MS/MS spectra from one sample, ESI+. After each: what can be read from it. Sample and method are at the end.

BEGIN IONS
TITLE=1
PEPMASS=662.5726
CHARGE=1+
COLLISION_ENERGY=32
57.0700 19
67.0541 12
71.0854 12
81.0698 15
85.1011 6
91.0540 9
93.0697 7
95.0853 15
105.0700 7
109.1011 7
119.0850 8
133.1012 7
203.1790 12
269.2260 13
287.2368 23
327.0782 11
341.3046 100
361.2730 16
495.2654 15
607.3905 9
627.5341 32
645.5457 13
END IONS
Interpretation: Head-group and chain ions give diacylglycerol: DG 18:0_20:4, C41H72O5, [M+NH4]+. Chain lengths come from the fragments; sn-positions and double-bond positions are open. RT = 895 s.
Peaks: 645.5457: C41H73O5+ (NH3 lost) | 627.5341: C41H71O4+ (H2O + NH3 lost) | 361.2730: C23H37O3+ | 341.3046: C21H41O3+ | 287.2368: C20H31O+ | 269.2260: C20H29+ | 203.1790: C15H23+ | 133.1012: C10H13+ | 119.0850: C9H11+ | 109.1011: C8H13+ | 105.0700: C8H9+ | 95.0853: C7H11+ | 93.0697: C7H9+ | 91.0540: C7H7+ | 85.1011: C6H13+ | 81.0698: C6H9+ | 71.0854: C5H11+ | 67.0541: C5H7+ | 57.0700: C4H9+

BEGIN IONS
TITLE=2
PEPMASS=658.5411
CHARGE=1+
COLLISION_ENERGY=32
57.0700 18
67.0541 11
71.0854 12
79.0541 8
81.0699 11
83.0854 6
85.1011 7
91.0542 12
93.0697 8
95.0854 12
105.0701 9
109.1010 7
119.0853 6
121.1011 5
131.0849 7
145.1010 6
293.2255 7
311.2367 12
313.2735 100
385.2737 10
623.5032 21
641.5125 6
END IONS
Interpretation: diacylglycerol; DG 16:0_22:6; C41H68O5; [M+NH4]+. RT = 894 s.
Peaks: 641.5125: C41H69O5+ (NH3 lost) | 623.5032: C41H67O4+ (H2O + NH3 lost) | 385.2737: C25H37O3+ | 313.2735: C19H37O3+ | 311.2367: C22H31O+ | 293.2255: C22H29+ | 145.1010: C11H13+ | 131.0849: C10H11+ | 119.0853: C9H11+ | 109.1010: C8H13+ | 105.0701: C8H9+ | 95.0854: C7H11+ | 93.0697: C7H9+ | 91.0542: C7H7+ | 85.1011: C6H13+ | 83.0854: C6H11+ | 81.0699: C6H9+ | 79.0541: C6H7+ | 71.0854: C5H11+ | 67.0541: C5H7+ | 57.0700: C4H9+

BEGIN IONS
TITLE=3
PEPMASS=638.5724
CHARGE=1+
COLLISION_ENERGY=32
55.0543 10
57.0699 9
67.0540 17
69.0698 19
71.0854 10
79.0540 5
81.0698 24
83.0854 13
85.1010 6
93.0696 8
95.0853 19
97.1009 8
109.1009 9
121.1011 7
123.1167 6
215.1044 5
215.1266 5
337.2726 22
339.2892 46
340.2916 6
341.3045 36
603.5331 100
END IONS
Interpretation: Lipid: DG 36:2 (C39H72O5, [M+NH4]+). RT = 895 s.
Peaks: 603.5331: C39H71O4+ (H2O + NH3 lost) | 341.3045: C21H41O3+ | 339.2892: C21H39O3+ | 337.2726: C21H37O3+ | 215.1266: C11H19O4+ | 109.1009: C8H13+ | 97.1009: C7H13+ | 95.0853: C7H11+ | 93.0696: C7H9+ | 85.1010: C6H13+ | 83.0854: C6H11+ | 81.0698: C6H9+ | 79.0540: C6H7+ | 71.0854: C5H11+ | 69.0698: C5H9+ | 67.0540: C5H7+ | 57.0699: C4H9+ | 55.0543: C4H7+

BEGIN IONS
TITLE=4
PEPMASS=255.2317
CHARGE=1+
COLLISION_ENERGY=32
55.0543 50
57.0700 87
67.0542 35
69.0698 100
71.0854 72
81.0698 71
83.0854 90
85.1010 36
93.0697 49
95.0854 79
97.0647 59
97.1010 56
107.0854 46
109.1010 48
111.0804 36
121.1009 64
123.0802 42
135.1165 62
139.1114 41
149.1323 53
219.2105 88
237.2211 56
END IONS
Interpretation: The ion is C16H31O2+. Class: Fatty Acyls. Confidence 1.00. RT = 896 s.
Peaks: 237.2211: C16H29O+ (H2O lost) | 219.2105: C16H27+ (2 H2O lost) | 139.1114: C9H15O+ (C7H16O lost) | 135.1165: C10H15+ (C6H16O2 lost) | 111.0804: C7H11O+ (C9H20O lost) | 109.1010: C8H13+ (C8H18O2 lost) | 107.0854: C8H11+ (C8H20O2 lost) | 97.1010: C7H13+ (C9H18O2 lost) | 97.0647: C6H9O+ (C10H22O lost) | 95.0854: C7H11+ (C9H20O2 lost) | 93.0697: C7H9+ (C9H22O2 lost) | 85.1010: C6H13+ (C10H18O2 lost) | 83.0854: C6H11+ (C10H20O2 lost) | 81.0698: C6H9+ (C10H22O2 lost) | 71.0854: C5H11+ (C11H20O2 lost) | 69.0698: C5H9+ (C11H22O2 lost) | 67.0542: C5H7+ (C11H24O2 lost) | 57.0700: C4H9+ (C12H22O2 lost) | 55.0543: C4H7+

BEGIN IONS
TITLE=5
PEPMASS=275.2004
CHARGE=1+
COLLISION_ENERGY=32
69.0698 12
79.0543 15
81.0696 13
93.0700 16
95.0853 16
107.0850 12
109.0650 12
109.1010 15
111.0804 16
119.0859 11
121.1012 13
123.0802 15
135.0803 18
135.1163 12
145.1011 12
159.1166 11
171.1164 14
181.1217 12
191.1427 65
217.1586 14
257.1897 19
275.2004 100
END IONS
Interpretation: The ion is C18H27O2+. Confidence 1.00. RT = 894 s.
Peaks: 275.2004: C18H27O2+ (precursor) | 257.1897: C18H25O+ (H2O lost) | 217.1586: C15H21O+ (C3H6O lost) | 191.1427: C13H19O+ (C5H8O lost) | 181.1217: C11H17O2+ (C7H10 lost) | 171.1164: C13H15+ (C5H12O2 lost) | 159.1166: C12H15+ (C6H12O2 lost) | 145.1011: C11H13+ (C7H14O2 lost) | 135.1163: C10H15+ (C8H12O2 lost) | 135.0803: C9H11O+ (C9H16O lost) | 119.0859: C9H11+ (C9H16O2 lost) | 111.0804: C7H11O+ (C11H16O lost) | 109.1010: C8H13+ (C10H14O2 lost) | 109.0650: C7H9O+ (C11H18O lost) | 107.0850: C8H11+ (C10H16O2 lost) | 95.0853: C7H11+ (C11H16O2 lost) | 93.0700: C7H9+ (C11H18O2 lost) | 81.0696: C6H9+ (C12H18O2 lost) | 79.0543: C6H7+ (C12H20O2 lost) | 69.0698: C5H9+

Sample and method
Organism or sample type: Mus musculus
Instrument: Thermo Q Exactive HF hybrid Orbitrap
Medium: standard chow diet
Material: liver
Dataset: Untargeted lipidomics of WT and Cyp2c44(-/-) mice liver.
